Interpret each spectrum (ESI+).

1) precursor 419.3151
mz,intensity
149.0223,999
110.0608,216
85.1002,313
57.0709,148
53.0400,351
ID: Likely formula C26H42O4 ([M+H]+, ion C26H43O4+). Likely class: Benzene and substituted derivatives. Confidence 0.95. tR 11.0 min.
Fragment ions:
85.1002 C6H13+
149.0223 C8H5O3+
Candidates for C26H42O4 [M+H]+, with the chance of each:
15% Diisononyl phthalate, CC(C)CCCCCCOC(=O)c1ccccc1C(=O)OCCCCCCC(C)C
3% Octyl decyl phthalate, CCCCCCCCCCOC(=O)c1ccccc1C(=O)OCCCCCCCC
82% none of these

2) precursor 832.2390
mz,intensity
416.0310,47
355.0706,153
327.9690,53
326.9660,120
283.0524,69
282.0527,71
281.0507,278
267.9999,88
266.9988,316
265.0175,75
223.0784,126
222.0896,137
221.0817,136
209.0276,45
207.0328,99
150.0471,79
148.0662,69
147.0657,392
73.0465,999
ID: Not annotated. tR 10.9 min.

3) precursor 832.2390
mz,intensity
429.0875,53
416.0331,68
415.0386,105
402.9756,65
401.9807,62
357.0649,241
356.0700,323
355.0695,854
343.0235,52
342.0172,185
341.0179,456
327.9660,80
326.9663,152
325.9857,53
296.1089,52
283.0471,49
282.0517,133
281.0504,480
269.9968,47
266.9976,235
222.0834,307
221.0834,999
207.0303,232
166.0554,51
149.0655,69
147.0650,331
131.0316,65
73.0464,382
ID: Unknown. tR 10.8 min.

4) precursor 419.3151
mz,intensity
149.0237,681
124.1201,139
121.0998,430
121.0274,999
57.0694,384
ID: Likely formula C26H42O4 ([M+H]+, ion C26H43O4+). Likely class: Benzene and substituted derivatives. Confidence 0.93. tR 11.0 min.
Fragment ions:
57.0694 C4H9+
121.0274 C7H5O2+
149.0237 C8H5O3+
Candidates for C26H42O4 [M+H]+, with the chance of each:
25% Diisononyl phthalate, CC(C)CCCCCCOC(=O)c1ccccc1C(=O)OCCCCCCC(C)C
9% Bis(3,5,5-trimethylhexyl) phthalate, CC(CCOC(=O)c1ccccc1C(=O)OCCC(C)CC(C)(C)C)CC(C)(C)C
9% CC(C)CCCCCCCCOC(=O)c1ccccc1C(=O)OCCCCC(C)C
7% CC(C)CCCCCCCOC(=O)c1ccccc1C(=O)OCCCCCC(C)C
5% Octyl decyl phthalate, CCCCCCCCCCOC(=O)c1ccccc1C(=O)OCCCCCCCC
45% none of these

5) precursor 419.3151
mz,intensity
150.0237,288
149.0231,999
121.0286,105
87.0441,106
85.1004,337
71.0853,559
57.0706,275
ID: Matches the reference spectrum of Diisononyl phthalate. Formula C26H42O4, ion [M+H]+, structure c1ccc(C(=O)OCCCCCCC(C)C)c(C(=O)OCCCCCCC(C)C)c1. Stereochemistry is not determined. Class: Benzene and substituted derivatives. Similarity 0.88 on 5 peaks. tR 11.1 min.
Fragment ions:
57.0706 C4H9+
71.0853 C5H11+
85.1004 C6H13+
121.0286 C7H5O2+
149.0231 C8H5O3+

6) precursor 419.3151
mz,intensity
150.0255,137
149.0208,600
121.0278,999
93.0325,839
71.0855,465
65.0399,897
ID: Likely formula C26H42O4 ([M+H]+, ion C26H43O4+). Likely class: Benzene and substituted derivatives. Confidence 1.00. tR 10.9 min.
Fragment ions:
71.0855 C5H11+
93.0325 C6H5O+
121.0278 C7H5O2+
Candidates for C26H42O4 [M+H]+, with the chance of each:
11% CC(C)CCCCCCCOC(=O)c1ccccc1C(=O)OCCCCCC(C)C
10% Bis(3,5,5-trimethylhexyl) phthalate, CC(CCOC(=O)c1ccccc1C(=O)OCCC(C)CC(C)(C)C)CC(C)(C)C
6% Octyl decyl phthalate, CCCCCCCCCCOC(=O)c1ccccc1C(=O)OCCCCCCCC
6% bis(2,4-dimethylheptyl) benzene-1,2-dicarboxylate, CCCC(C)CC(C)COC(=O)c1ccccc1C(=O)OCC(C)CC(C)CCC
67% none of these

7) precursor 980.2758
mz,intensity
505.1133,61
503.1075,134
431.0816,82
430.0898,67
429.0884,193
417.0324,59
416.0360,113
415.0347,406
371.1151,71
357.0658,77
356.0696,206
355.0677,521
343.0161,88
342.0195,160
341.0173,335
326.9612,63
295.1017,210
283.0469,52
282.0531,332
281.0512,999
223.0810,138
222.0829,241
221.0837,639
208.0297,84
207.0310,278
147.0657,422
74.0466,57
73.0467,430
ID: Unknown. tR 11.2 min.

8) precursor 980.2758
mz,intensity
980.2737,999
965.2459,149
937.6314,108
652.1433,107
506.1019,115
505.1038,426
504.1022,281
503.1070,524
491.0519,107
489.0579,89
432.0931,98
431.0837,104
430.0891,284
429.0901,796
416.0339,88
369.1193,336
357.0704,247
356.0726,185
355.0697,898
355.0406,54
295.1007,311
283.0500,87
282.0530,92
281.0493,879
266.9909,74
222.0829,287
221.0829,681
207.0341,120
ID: Not annotated. tR 11.1 min.

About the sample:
Sample origin: Tunicata
Instrument: 6545 Q-TOF LC/MS
Preparation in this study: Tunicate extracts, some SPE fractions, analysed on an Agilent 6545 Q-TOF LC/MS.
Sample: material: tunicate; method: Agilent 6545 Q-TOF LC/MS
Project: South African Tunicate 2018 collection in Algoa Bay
